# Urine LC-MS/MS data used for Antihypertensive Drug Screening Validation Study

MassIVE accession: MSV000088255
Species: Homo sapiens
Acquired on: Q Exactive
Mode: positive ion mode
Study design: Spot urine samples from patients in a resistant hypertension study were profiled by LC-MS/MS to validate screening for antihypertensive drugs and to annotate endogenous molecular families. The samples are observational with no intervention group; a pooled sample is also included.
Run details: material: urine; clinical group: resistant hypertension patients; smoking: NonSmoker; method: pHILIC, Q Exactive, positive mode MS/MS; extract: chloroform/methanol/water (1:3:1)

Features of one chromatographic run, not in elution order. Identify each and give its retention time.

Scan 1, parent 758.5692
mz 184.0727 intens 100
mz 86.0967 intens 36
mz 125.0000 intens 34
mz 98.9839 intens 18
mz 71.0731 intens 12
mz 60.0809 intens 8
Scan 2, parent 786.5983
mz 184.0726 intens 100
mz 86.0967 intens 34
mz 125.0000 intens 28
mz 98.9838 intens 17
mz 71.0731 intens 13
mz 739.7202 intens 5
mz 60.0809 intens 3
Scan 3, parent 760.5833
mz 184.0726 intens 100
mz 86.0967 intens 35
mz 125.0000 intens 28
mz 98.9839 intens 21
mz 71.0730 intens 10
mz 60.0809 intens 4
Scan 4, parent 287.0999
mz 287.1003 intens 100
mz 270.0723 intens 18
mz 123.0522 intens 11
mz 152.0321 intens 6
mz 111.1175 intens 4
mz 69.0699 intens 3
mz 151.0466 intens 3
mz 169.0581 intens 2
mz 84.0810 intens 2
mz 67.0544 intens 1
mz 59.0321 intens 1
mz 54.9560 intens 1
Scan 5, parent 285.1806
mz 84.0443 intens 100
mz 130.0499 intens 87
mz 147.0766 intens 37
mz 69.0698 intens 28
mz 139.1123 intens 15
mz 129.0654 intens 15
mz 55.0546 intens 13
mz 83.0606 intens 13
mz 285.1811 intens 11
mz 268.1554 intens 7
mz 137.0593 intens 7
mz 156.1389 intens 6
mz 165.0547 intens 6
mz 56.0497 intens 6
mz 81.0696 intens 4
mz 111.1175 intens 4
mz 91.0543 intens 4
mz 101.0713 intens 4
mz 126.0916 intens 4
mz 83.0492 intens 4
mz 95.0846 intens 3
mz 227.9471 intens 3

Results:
1 (758.5692): Level 3: PC 34:2 | C42H80NO8P | [M+H]+. Elutes at 3.4 min.
Fragment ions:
  m/z 60.0809 C3H10N+
  m/z 86.0967 C5H12N+
  m/z 98.9839 H4O4P+
  m/z 125.0000 C2H6O4P+
  m/z 184.0727 C5H15NO4P+
2 (786.5983): phosphatidylcholine; PC 36:2; C44H84NO8P; [M+H]+. Elutes at 3.4 min.
Fragment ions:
  m/z 86.0967 C5H12N+
  m/z 98.9838 H4O4P+
  m/z 125.0000 C2H6O4P+
  m/z 184.0726 C5H15NO4P+
3 (760.5833): phosphatidylcholine; PC 34:1; C42H82NO8P; [M+H]+. Elutes at 3.4 min.
Fragment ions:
  m/z 86.0967 C5H12N+
  m/z 98.9839 H4O4P+
  m/z 125.0000 C2H6O4P+
  m/z 184.0726 C5H15NO4P+
4 (287.0999): Level 2: Phenylacetylglutamine | C13H16N2O4 | [M+Na]+ | C(N)(=O)CCC(NC(=O)Cc1ccccc1)C(=O)O. (Carboxylic acids and derivatives). Elutes at 6.0 min.
Fragment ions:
  m/z 123.0522 C4H8N2NaO+ loss of C9H8O3
  m/z 152.0321 C5H7NNaO3+ loss of C8H9NO
  m/z 169.0581 C5H10N2NaO3+ loss of C8H6O
  m/z 287.1003 C13H16N2NaO4+ precursor
5 (285.1806): C14H24N2O4, seen as [M+H]+: FA 9:1 amide of glutamine. Compound class: N-acyl amide. Elutes at 4.0 min.
Fragment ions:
  m/z 55.0546 C4H7+
  m/z 69.0698 C5H9+
  m/z 81.0696 C6H9+
  m/z 83.0492 C5H7O+
  m/z 83.0606 C4H7N2+
  m/z 84.0443 C4H6NO+
  m/z 95.0846 C7H11+ loss of C7H14N2O4
  m/z 101.0713 C4H9N2O+ loss of C10H16O3
  m/z 111.1175 C8H15+ loss of C6H10N2O4
  m/z 129.0654 C5H9N2O2+ loss of C9H16O2
  m/z 130.0499 C5H8NO3+ loss of C9H17NO
  m/z 139.1123 C9H15O+ loss of C5H10N2O3
  m/z 147.0766 C5H11N2O3+ loss of C9H14O
  m/z 156.1389 C9H18NO+ loss of C5H7NO3
  m/z 285.1811 C14H25N2O4+ precursor
